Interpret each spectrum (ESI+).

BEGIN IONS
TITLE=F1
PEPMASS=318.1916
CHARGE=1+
57.0341 9 C3H5O+
59.0497 12 C3H7O+
95.0855 17 C7H11+
97.0651 100 C6H9O+
99.0442 32 C5H7O2+
99.0805 41 C6H11O+
100.0476 6
101.0598 19 C5H9O2+
109.0652 14 C7H9O+
109.1012 8 C8H13+
111.0808 10 C7H11O+
113.0600 92 C6H9O2+
115.0758 17 C6H11O2+
121.1012 10 C9H13+
123.0809 32
125.0967 7 C8H13O+
127.0760 39 C7H11O2+
139.0759 6 C8H11O2+
END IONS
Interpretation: Ion C15H28NO6+, likely [M+NH4]+ of C15H24O6; structure open. (p = 0.95). It comes off at 3.4 min.

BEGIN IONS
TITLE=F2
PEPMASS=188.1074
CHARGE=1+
56.0499 3 C3H6N+
83.0858 3 C6H11+
91.0543 12 C7H7+
96.0443 3 C5H6NO+
105.0698 9 C8H9+
109.0650 5 C7H9O+
110.0602 10 C6H8NO+
111.0805 7 C7H11O+
125.0960 8
129.0697 3 C10H9+
143.0854 7 C11H11+
144.0810 3 C10H10N+
144.9561 2
146.0963 3 C10H12N+
153.0911 6
160.1121 9 C11H14N+
171.0802 3 C12H11O+
188.1071 100 C12H14NO+ precursor
END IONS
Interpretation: Composition C12H14NO+; not identified further. (p = 1.00). It comes off at 3.6 min.

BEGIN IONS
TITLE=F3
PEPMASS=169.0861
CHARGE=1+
55.0548 10 C4H7+
57.0341 9 C3H5O+
69.0703 13 C5H9+
71.0496 6 C4H7O+
83.0857 17 C6H11+
88.9527 14
93.0701 29 C7H9+
95.0855 9 C7H11+
97.0651 12 C6H9O+
100.1123 60
107.0856 23 C8H11+
109.1014 13
110.0680 10
111.0443 12 C6H7O2+
111.0806 100 C7H11O+
113.0601 39 C6H9O2+
125.0965 51 C8H13O+
153.0915 15
END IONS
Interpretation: Composition C9H13O3+; not identified further. (p = 1.00). It comes off at 3.5 min.

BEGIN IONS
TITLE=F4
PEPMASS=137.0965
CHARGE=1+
67.0546 17 C5H7+
81.0701 13 C6H9+
82.0654 6
91.0544 10 C7H7+
93.0702 5 C7H9+
95.0857 39 C7H11+
109.0645 7 C7H9O+
109.1013 19 C8H13+
110.0603 5
111.0644 4
119.0857 6 C9H11+
120.0820 4
137.0966 100 C9H13O+ precursor
END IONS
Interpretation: The ion is best explained as C9H13O+. It comes off at 3.5 min.

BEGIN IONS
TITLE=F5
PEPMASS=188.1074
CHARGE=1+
73.0289 6
81.0700 7 C6H9+
91.0543 27 C7H7+
92.0574 8
96.0812 6 C6H10N+
105.0701 100 C8H9+
112.0753 11 C6H10NO+
122.0601 19 C7H8NO+
122.0967 10 C8H12N+
131.0861 11 C10H11+
145.1014 12 C11H13+
147.0554 8
148.0758 32 C9H10NO+
171.9243 7
END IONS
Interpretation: Composition C12H14NO+; not identified further. (p = 0.98). It comes off at 3.6 min.

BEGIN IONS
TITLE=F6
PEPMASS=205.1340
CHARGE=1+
80.0499 5 C5H6N+
81.0701 4 C6H9+
82.0654 4 C5H8N+
94.0655 4 C6H8N+
108.0809 4 C7H10N+
109.0650 23 C7H9O+
110.0604 5 C6H8NO+
120.0811 5 C8H10N+
123.0805 5
124.0766 4 C7H10NO+
127.0759 4
138.0917 15 C8H12NO+
146.0967 8 C10H12N+
160.1122 8 C11H14N+
169.0865 16
177.1393 4 C11H17N2+
188.1070 7 C12H14NO+
205.1344 100 C12H17N2O+ precursor
END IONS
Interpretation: Composition C12H17N2O+; not identified further. (p = 0.97). It comes off at 3.5 min.

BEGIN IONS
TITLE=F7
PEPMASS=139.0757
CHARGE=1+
69.0341 2 C4H5O+
82.0654 3
85.0668 2
93.0702 5 C7H9+
95.0855 2 C7H11+
97.0650 21 C6H9O+
111.0805 2 C7H11O+
121.0655 2 C8H9O+
121.1018 12
139.0759 100 C8H11O2+ precursor
END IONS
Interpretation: Composition C8H11O2+; not identified further. (p = 1.00). It comes off at 3.5 min.
Ranked candidates for C8H10O2 [M+H]+: 2-Acetyl-3,5-dimethylfuran, CC(=O)c1oc(C)cc1C (9%); 3-Acetyl-2,5-dimethylfuran, CC(=O)c1cc(C)oc1C (7%); 1-(4,5-dimethylfuran-2-yl)ethanone, CC(=O)c1cc(C)c(C)o1 (4%); [(E)-hex-2-en-4-ynyl] acetate, CC#CC=CCOC(C)=O (3%); none of these (77%)

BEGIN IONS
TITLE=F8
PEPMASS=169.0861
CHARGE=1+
70.0656 5
79.0546 6 C6H7+
81.0702 35 C6H9+
95.0858 5 C7H11+
99.0805 7 C6H11O+
109.0651 100 C7H9O+
109.1012 5
111.0444 27 C6H7O2+
123.0809 41
127.0757 13 C7H11O2+
151.0753 4 C9H11O2+
169.0862 21 C9H13O3+ precursor
END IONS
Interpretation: Composition C9H13O3+; not identified further. (p = 1.00). It comes off at 3.5 min.

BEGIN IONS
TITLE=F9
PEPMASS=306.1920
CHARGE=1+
59.0498 5 C3H7O+
67.0545 11 C5H7+
69.0704 11 C5H9+
70.0657 8
71.0494 4 C4H7O+
79.0546 6 C6H7+
81.0704 4 C6H9+
86.0967 13
93.0700 5 C7H9+
95.0492 5 C6H7O+
97.0650 32 C6H9O+
99.0444 10 C5H7O2+
101.0600 18 C5H9O2+
111.0806 8 C7H11O+
113.0600 100 C6H9O2+
120.0811 9
123.0808 10
169.0858 5
END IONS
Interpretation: Ion C14H28NO6+, likely [M+NH4]+ of C14H24O6; structure open. (p = 0.95). It comes off at 3.4 min.

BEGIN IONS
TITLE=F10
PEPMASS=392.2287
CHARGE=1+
55.0547 14 C4H7+
69.0704 16 C5H9+
70.0655 21
71.0859 15 C5H11+
86.0965 20
95.0493 16 C6H7O+
95.0856 18 C7H11+
97.0649 100 C6H9O+
99.0444 46 C5H7O2+
101.0598 36 C5H9O2+
109.0650 27 C7H9O+
111.0808 23 C7H11O+
113.0601 24 C6H9O2+
115.0756 42 C6H11O2+
123.0808 40
125.0601 20 C7H9O2+
149.0238 90 C8H5O3+
169.0861 15 C9H13O3+
END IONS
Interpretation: Composition C18H34NO8+; not identified further. (p = 0.99). It comes off at 3.4 min.

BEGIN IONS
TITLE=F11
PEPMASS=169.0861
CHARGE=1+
79.0544 6 C6H7+
81.0701 32 C6H9+
95.0856 4 C7H11+
109.0651 100 C7H9O+
109.1014 5
111.0443 24 C6H7O2+
123.0807 42
123.1171 4
127.0760 14 C7H11O2+
151.0759 7 C9H11O2+
169.0863 20 C9H13O3+ precursor
END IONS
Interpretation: Composition C9H13O3+; not identified further. (p = 1.00). It comes off at 3.4 min.

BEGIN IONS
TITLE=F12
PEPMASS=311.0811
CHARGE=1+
92.0495 18 C6H6N+
108.0446 32 C6H6NO+
155.0697 6
156.0117 100 C6H6NO2S+
156.0770 94 C6H10N3O2+
218.0238 21 C6H8N3O4S+
245.1038 34 C12H13N4O2+
311.0813 65 C12H15N4O4S+ precursor
END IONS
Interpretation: Neutral formula C12H14N4O4S ([M+H]+); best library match Sulfadimethoxine, SMILES O=S(=O)(Nc1cc(OC)nc(OC)n1)c1ccc(N)cc1. Could also be Sulfadoxine (COc1ncnc(NS(=O)(=O)c2ccc(N)cc2)c1OC). It comes off at 3.4 min.

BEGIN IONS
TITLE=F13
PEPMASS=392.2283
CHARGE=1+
57.0704 15 C4H9+
59.0496 16 C3H7O+
86.0963 19
93.0699 18 C7H9+
95.0855 19 C7H11+
97.0650 100 C6H9O+
99.0443 54 C5H7O2+
101.0599 44 C5H9O2+
109.0651 29 C7H9O+
109.1012 14 C8H13+
111.0807 29 C7H11O+
113.0601 63 C6H9O2+
115.0755 33 C6H11O2+
123.0808 59
125.0601 19 C7H9O2+
137.0970 18 C9H13O+
149.0235 87 C8H5O3+
169.0865 15 C9H13O3+
END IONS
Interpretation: Ion C18H34NO8+, likely [M+NH4]+ of C18H30O8; structure open. (p = 0.95). It comes off at 3.5 min.

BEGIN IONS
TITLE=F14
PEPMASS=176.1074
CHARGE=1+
87.0337 2
117.0696 3 C9H9+
131.0496 32 C9H7O+
131.0863 2 C10H11+
141.1515 2
145.0659 3 C10H9O+
146.1764 2
158.0969 3 C11H12N+
158.1266 2
159.0808 3 C11H11O+
176.1074 100 C11H14NO+ precursor
END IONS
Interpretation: Composition C11H14NO+; not identified further. (p = 1.00). It comes off at 3.5 min.

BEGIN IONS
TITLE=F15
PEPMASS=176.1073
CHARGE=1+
58.0293 1 C2H4NO+
60.9170 1
91.0543 3 C7H7+
96.0445 1 C5H6NO+
117.0701 7 C9H9+
119.0859 2 C9H11+
131.0859 3 C10H11+
134.0968 1 C9H12N+
134.9732 1
139.9020 1
145.0653 2 C10H9O+
147.0675 1 C9H9NO+•
148.1122 2 C10H14N+
159.0803 4 C11H11O+
176.1074 100 C11H14NO+ precursor
END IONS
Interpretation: Composition C11H14NO+; not identified further. (p = 1.00). It comes off at 3.4 min.

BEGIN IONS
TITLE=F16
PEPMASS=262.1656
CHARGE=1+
81.0704 8 C6H9+
97.0651 18 C6H9O+
99.0807 35 C6H11O+
101.0601 39 C5H9O2+
105.0703 12 C8H9+
109.0650 34 C7H9O+
111.0442 11 C6H7O2+
113.0599 24 C6H9O2+
123.0810 15
125.0598 10 C7H9O2+
127.0756 35 C7H11O2+
139.1122 11 C9H15O+
167.1077 9 C10H15O2+
169.0863 100 C9H13O3+
216.1394 9
217.1341 13
227.1293 12 C12H19O4+
244.1347 10
END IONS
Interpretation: Ion C12H24NO5+, likely [M+NH4]+ of C12H20O5; structure open. (p = 0.93). It comes off at 3.6 min.

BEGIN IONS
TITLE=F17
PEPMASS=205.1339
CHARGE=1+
80.0497 5 C5H6N+
81.0701 5 C6H9+
94.0653 6 C6H8N+
108.0812 3 C7H10N+
109.0651 33 C7H9O+
110.0684 3
120.0813 3 C8H10N+
122.0965 3 C8H12N+
123.0809 8
138.0920 9 C8H12NO+
141.0917 5
146.0969 5 C10H12N+
160.1124 7 C11H14N+
163.0869 3 C9H11N2O+
169.0863 20
177.1392 7 C11H17N2+
188.1077 6 C12H14NO+
205.1343 100 C12H17N2O+ precursor
END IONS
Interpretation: Composition C12H17N2O+; not identified further. (p = 0.97). It comes off at 3.4 min.

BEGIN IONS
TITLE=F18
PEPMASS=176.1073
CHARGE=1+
70.9556 21
80.0497 22 C5H6N+
91.0543 100 C7H7+
105.0702 37 C8H9+
108.0807 25 C7H10N+
109.9243 24
118.0740 28
119.0858 100 C9H11+
122.0973 29 C8H12N+
132.0808 36 C9H10N+
133.1015 48 C10H13+
134.0973 34 C9H12N+
136.1125 73
137.0965 75 C9H13O+
147.0809 39 C10H11O+
149.0713 27
161.0958 30
END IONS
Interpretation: Composition C11H14NO+; not identified further. (p = 0.99). It comes off at 3.4 min.
Ranked candidates for C11H15NO2 [M+H-H2O]+: 2,3,5-trimethylphenyl methylcarbamate, CNC(=O)Oc1cc(C)cc(C)c1C (30%); none of these (70%)

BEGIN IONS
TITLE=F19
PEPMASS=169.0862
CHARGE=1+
79.0548 5 C6H7+
81.0702 38 C6H9+
95.0856 5 C7H11+
109.0651 100 C7H9O+
109.1015 6
110.0685 4
111.0443 35 C6H7O2+
123.0808 39
123.1171 5
127.0759 18 C7H11O2+
128.0195 4
146.0302 4
151.0760 5 C9H11O2+
169.0875 21 C9H13O3+ precursor
END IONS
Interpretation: Composition C9H13O3+; not identified further. (p = 1.00). It comes off at 3.6 min.

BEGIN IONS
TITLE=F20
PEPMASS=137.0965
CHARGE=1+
67.0546 15 C5H7+
81.0701 19 C6H9+
91.0545 8 C7H7+
95.0857 36 C7H11+
108.0890 7
109.0649 13 C7H9O+
109.1014 26 C8H13+
110.0966 7
122.0731 6 C8H10O+•
137.0968 100 C9H13O+ precursor
END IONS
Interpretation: Composition C9H13O+; not identified further. (p = 1.00). It comes off at 3.4 min.
Ranked candidates for C9H12O [M+H]+: 4-Ethyl-2-methylphenol, CCc1ccc(O)c(C)c1 (5%); 2-Ethyl-6-methylphenol, CCc1cccc(C)c1O (4%); Cc1ccc(C(C)O)cc1 (4%); 2-Ethyl-4-methylphenol, CCc1cc(C)ccc1O (3%); none of these (84%)

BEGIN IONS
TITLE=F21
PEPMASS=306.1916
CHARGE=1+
55.0548 5 C4H7+
57.0340 10 C3H5O+
59.0497 10 C3H7O+
67.0545 10 C5H7+
69.0704 12 C5H9+
71.0495 8 C4H7O+
79.0544 13 C6H7+
81.0700 6 C6H9+
95.0492 8 C6H7O+
97.0652 37 C6H9O+
98.0364 7
99.0443 6 C5H7O2+
101.0600 13 C5H9O2+
111.0807 20 C7H11O+
113.0599 100 C6H9O2+
152.0625 4
244.7369 4
END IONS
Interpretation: Composition C14H28NO6+; not identified further. (p = 0.99). It comes off at 3.5 min.

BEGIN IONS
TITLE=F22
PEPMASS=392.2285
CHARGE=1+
55.0548 11 C4H7+
57.0340 13 C3H5O+
59.0497 14 C3H7O+
67.0547 11 C5H7+
69.0703 18 C5H9+
79.0544 10 C6H7+
81.0702 10 C6H9+
95.0857 13 C7H11+
97.0650 100 C6H9O+
99.0443 37 C5H7O2+
101.0600 35 C5H9O2+
109.0650 23 C7H9O+
111.0442 10 C6H7O2+
111.0805 17 C7H11O+
113.0600 65 C6H9O2+
115.0757 31 C6H11O2+
123.0809 25
149.0237 29 C8H5O3+
END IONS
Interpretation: Composition C18H34NO8+; not identified further. (p = 0.98). It comes off at 3.6 min.

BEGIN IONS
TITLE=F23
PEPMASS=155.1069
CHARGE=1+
57.0340 22 C3H5O+
67.0547 23 C5H7+
69.0703 13 C5H9+
70.0656 9
81.0701 14 C6H9+
85.0287 15 C4H5O2+
95.0857 100 C7H11+
97.0651 53 C6H9O+
98.0600 10
99.0442 18 C5H7O2+
109.0651 13 C7H9O+
109.1015 75 C8H13+
112.0761 10
113.0963 14 C7H13O+
113.9642 9
123.0808 13
137.0966 43 C9H13O+
155.1072 33 C9H15O2+ precursor
END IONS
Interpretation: Ion C9H15O2+, likely [M+H]+ of C9H14O2; structure open. (p = 0.96). It comes off at 3.5 min.

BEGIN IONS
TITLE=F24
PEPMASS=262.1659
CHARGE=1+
83.0497 10 C5H7O+
97.0649 17 C6H9O+
99.0807 41 C6H11O+
101.0599 47 C5H9O2+
109.0650 39 C7H9O+
111.0444 12 C6H7O2+
113.0598 27 C6H9O2+
123.0807 18
127.0756 27 C7H11O2+
139.1116 10 C9H15O+
148.0760 9
167.0709 10 C9H11O3+
167.1066 12 C10H15O2+
169.0862 100 C9H13O3+
202.1219 10
217.1347 16
227.1284 10 C12H19O4+
244.1330 13
END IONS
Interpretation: Ion C12H24NO5+, likely [M+NH4]+ of C12H20O5; structure open. (p = 0.93). It comes off at 3.5 min.

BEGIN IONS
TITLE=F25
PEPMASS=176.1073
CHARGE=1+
58.0293 4 C2H4NO+
91.0541 7 C7H7+
110.0602 2 C6H8NO+
117.0704 12 C9H9+
119.0855 3 C9H11+
120.0810 3 C8H10N+
131.0857 6 C10H11+
134.0964 3 C9H12N+
135.0917 3
159.1175 2
165.8074 3
176.1073 100 C11H14NO+ precursor
END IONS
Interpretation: Ion C11H14NO+, likely [M+H]+ of C11H13NO; structure open. (p = 0.89). It comes off at 3.4 min.

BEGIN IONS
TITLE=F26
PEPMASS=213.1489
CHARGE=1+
55.0548 5 C4H7+
57.0341 8 C3H5O+
59.0497 7 C3H7O+
69.0703 6 C5H9+
79.0545 7 C6H7+
81.0703 7 C6H9+
95.0858 9 C7H11+
97.0650 43 C6H9O+
99.0444 17 C5H7O2+
109.1012 7 C8H13+
121.1016 13 C9H13+
123.0808 100
124.0842 5
137.0964 8 C9H13O+
156.0812 8
170.0959 5
198.0919 10
END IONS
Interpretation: Composition C12H21O3+; not identified further. (p = 1.00). It comes off at 3.6 min.

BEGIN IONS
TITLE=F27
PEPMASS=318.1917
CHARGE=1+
59.0496 17 C3H7O+
86.0966 38
95.0858 24 C7H11+
97.0649 99 C6H9O+
99.0443 62 C5H7O2+
99.0807 100 C6H11O+
101.0599 48 C5H9O2+
109.0653 30 C7H9O+
111.0443 22 C6H7O2+
113.0600 28 C6H9O2+
115.0759 38 C6H11O2+
120.0810 18
121.1015 20 C9H13+
123.0812 32
125.0600 29 C7H9O2+
125.0968 12 C8H13O+
127.0758 18 C7H11O2+
139.1125 17 C9H15O+
END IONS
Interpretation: Composition C15H28NO6+; not identified further. (p = 0.99). It comes off at 3.5 min.

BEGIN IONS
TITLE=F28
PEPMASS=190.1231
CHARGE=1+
65.9635 3
80.0495 5 C5H6N+
91.0542 7 C7H7+
105.0703 26 C8H9+
106.0734 4
124.0759 4 C7H10NO+
128.0189 10
131.0854 12 C10H11+
146.0961 8 C10H12N+
148.0757 5 C9H10NO+
148.1127 4 C10H14N+
163.0856 5
163.1225 11
174.0912 6 C11H12NO+
190.1229 100 C12H16NO+ precursor
END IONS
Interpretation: Composition C12H16NO+; not identified further. (p = 0.99). It comes off at 3.6 min.

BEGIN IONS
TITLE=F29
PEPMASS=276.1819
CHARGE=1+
97.0650 12 C6H9O+
109.0651 9 C7H9O+
109.1017 6 C8H13+
111.0444 9 C6H7O2+
111.0808 10 C7H11O+
113.0600 6 C6H9O2+
115.0756 8 C6H11O2+
122.0969 7
123.0806 12
149.1331 14 C11H17+
153.0912 10
153.1279 10 C10H17O+
171.1015 7 C9H15O3+
177.1276 39 C12H17O+
183.1019 15 C10H15O3+
195.1386 100 C12H19O2+
196.1419 6
223.1331 15 C13H19O3+
END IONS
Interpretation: Ion C13H26NO5+, likely [M+NH4]+ of C13H22O5; structure open. (p = 0.95). It comes off at 3.4 min.

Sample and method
Sample origin: Homo sapiens
Mass spectrometer: Q Exactive
Sample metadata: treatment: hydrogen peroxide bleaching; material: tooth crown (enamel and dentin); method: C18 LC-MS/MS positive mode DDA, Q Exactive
Study: phase 3 300 human teeth samples
